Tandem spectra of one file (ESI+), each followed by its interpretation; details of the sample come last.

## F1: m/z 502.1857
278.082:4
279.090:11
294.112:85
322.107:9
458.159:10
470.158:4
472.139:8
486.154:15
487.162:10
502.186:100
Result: The ion is C29H28NO7+. CE 27.5.
Peak assignments: 502.186 = precursor; 487.162 = C28H25NO7+•; 486.154 = C28H24NO7+ loss of CH4; 472.139 = C27H22NO7+ loss of C2H6; 458.159 = C27H24NO6+ loss of C2H4O; 322.107 = C19H16NO4+; 294.112 = C18H16NO3+; 279.090 = C17H13NO3+•; 278.082 = C17H12NO3+

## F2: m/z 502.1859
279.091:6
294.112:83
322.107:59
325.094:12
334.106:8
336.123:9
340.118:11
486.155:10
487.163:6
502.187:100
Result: The ion is C29H28NO7+. CE 27.5.
Peak assignments: 502.187 = precursor; 486.155 = C28H24NO7+ loss of CH4; 340.118 = C19H18NO5+; 336.123 = C20H18NO4+; 325.094 = C18H15NO5+•; 322.107 = C19H16NO4+; 294.112 = C18H16NO3+

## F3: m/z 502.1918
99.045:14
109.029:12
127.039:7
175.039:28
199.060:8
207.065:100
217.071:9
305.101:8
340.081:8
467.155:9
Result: C22H32NO12+; most likely C22H28O12 as [M+NH4]+. No structure assigned. CE 27.5.
Candidates for C22H28O12 [M+NH4]+, with the chance of each: C=C(CCO)C(=O)OCC1OC(OC(=O)C=Cc2cc(OC)c(O)c(OC)c2)C(O)C(O)C1O (in silico) 11%; COc1cc(C=CC(=O)OCC2OC(OC3COC(=O)C3C)C(O)C(O)C2O)cc(OC)c1O (in silico) 5%; none of these 84%
Peak assignments: 467.155 = C22H27O11+ loss of H2O + NH3; 305.101 = C16H17O6+; 217.071 = C9H13O6+; 207.065 = C11H11O4+; 199.060 = C9H11O5+; 175.039 = C10H7O3+; 127.039 = C6H7O3+; 109.029 = C6H5O2+; 99.045 = C5H7O2+

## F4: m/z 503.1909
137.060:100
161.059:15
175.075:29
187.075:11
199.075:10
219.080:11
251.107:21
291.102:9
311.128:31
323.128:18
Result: Neutral formula C26H32O11 ([M+H-H2O]+); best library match Dehydrodiconiferyl alcohol 4-O-beta-D-glucopyranoside, SMILES COc1cc(C2Oc3c(OC)cc(C=CCO)cc3C2CO)ccc1OC1OC(CO)C(O)C(O)C1O. Regioisomers cannot be ruled out by MS2. Belongs to Phenylpropanoids and polyketides / 2-arylbenzofuran flavonoids. CE 27.5.
Peak assignments: 323.128 = C20H19O4+; 311.128 = C19H19O4+; 291.102 = C19H15O3+; 251.107 = C17H15O2+; 219.080 = C16H11O+; 199.075 = C13H11O2+; 187.075 = C12H11O2+; 175.075 = C11H11O2+; 161.059 = C10H9O2+; 137.060 = C8H9O2+

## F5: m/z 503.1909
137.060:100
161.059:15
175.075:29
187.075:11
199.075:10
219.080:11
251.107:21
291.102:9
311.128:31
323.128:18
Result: Dehydrodiconiferyl alcohol 4-O-beta-D-glucopyranoside, C26H32O11, [M+H-H2O]+, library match (level 2). SMILES C(=CCO)c1cc(OC)c2c(c1)C(CO)C(c1ccc(OC3OC(CO)C(O)C(O)C3O)c(OC)c1)O2 A positional isomer or stereoisomer could give the same spectrum. (Phenylpropanoids and polyketides > 2-arylbenzofuran flavonoids). CE 27.5.
Peak assignments: 323.128 = C20H19O4+; 311.128 = C19H19O4+; 291.102 = C19H15O3+; 251.107 = C17H15O2+; 219.080 = C16H11O+; 199.075 = C13H11O2+; 187.075 = C12H11O2+; 175.075 = C11H11O2+; 161.059 = C10H9O2+; 137.060 = C8H9O2+

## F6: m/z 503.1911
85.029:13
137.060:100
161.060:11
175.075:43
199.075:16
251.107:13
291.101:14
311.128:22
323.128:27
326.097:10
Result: The ion is C26H31O10+. CE 27.5.
Peak assignments: 323.128 = C20H19O4+; 311.128 = C19H19O4+; 291.101 = C19H15O3+; 251.107 = C17H15O2+; 199.075 = C13H11O2+; 175.075 = C11H11O2+; 161.060 = C10H9O2+; 137.060 = C8H9O2+; 85.029 = C4H5O2+

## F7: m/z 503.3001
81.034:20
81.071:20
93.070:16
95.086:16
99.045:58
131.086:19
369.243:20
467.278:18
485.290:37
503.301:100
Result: The ion is C29H43O7+. CE 27.5.
Peak assignments: 503.301 = precursor; 485.290 = C29H41O6+ loss of H2O; 467.278 = C29H39O5+ loss of 2 H2O; 369.243 = C24H33O3+; 131.086 = C10H11+; 99.045 = C5H7O2+; 95.086 = C7H11+; 93.070 = C7H9+; 81.071 = C6H9+; 81.034 = C5H5O+

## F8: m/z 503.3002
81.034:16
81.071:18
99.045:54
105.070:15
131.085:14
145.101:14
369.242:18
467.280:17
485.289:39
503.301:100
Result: The ion is C29H43O7+. CE 27.5.
Peak assignments: 503.301 = precursor; 485.289 = C29H41O6+ loss of H2O; 467.280 = C29H39O5+ loss of 2 H2O; 369.242 = C24H33O3+; 145.101 = C11H13+; 131.085 = C10H11+; 105.070 = C8H9+; 99.045 = C5H7O2+; 81.071 = C6H9+; 81.034 = C5H5O+

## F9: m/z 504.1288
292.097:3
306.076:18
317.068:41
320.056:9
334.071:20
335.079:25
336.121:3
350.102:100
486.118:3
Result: C27H22NO9+; most likely C27H21NO9 as [M+H]+. No structure assigned. CE 27.5.
Peak assignments: 350.102 = C20H16NO5+; 335.079 = C19H13NO5+•; 334.071 = C19H12NO5+; 320.056 = C18H10NO5+; 317.068 = C19H11NO4+•; 306.076 = C18H12NO4+

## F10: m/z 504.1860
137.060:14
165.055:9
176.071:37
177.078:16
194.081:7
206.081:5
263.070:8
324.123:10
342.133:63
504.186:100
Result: The ion is C25H30NO10+. CE 27.5.
Peak assignments: 504.186 = precursor; 342.133 = C19H20NO5+; 324.123 = C19H18NO4+; 263.070 = C17H11O3+; 206.081 = C11H12NO3+; 194.081 = C10H12NO3+; 177.078 = C10H11NO2+•; 176.071 = C10H10NO2+; 165.055 = C9H9O3+; 137.060 = C8H9O2+

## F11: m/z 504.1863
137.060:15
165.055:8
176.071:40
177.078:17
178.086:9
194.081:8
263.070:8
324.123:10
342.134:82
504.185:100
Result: The ion is C25H30NO10+. CE 27.5.
Peak assignments: 504.185 = precursor; 342.134 = C19H20NO5+; 324.123 = C19H18NO4+; 263.070 = C17H11O3+; 194.081 = C10H12NO3+; 178.086 = C10H12NO2+; 177.078 = C10H11NO2+•; 176.071 = C10H10NO2+; 165.055 = C9H9O3+; 137.060 = C8H9O2+

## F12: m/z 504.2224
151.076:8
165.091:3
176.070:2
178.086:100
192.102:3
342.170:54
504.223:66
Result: The ion is C26H34NO9+. Likely class: Protoberberine alkaloids and derivatives. CE 27.5.
Peak assignments: 504.223 = precursor; 342.170 = C20H24NO4+; 178.086 = C10H12NO2+; 151.076 = C9H11O2+

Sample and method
Source given for the study: Coptis chinensis
Instrument: Q Exactive
Data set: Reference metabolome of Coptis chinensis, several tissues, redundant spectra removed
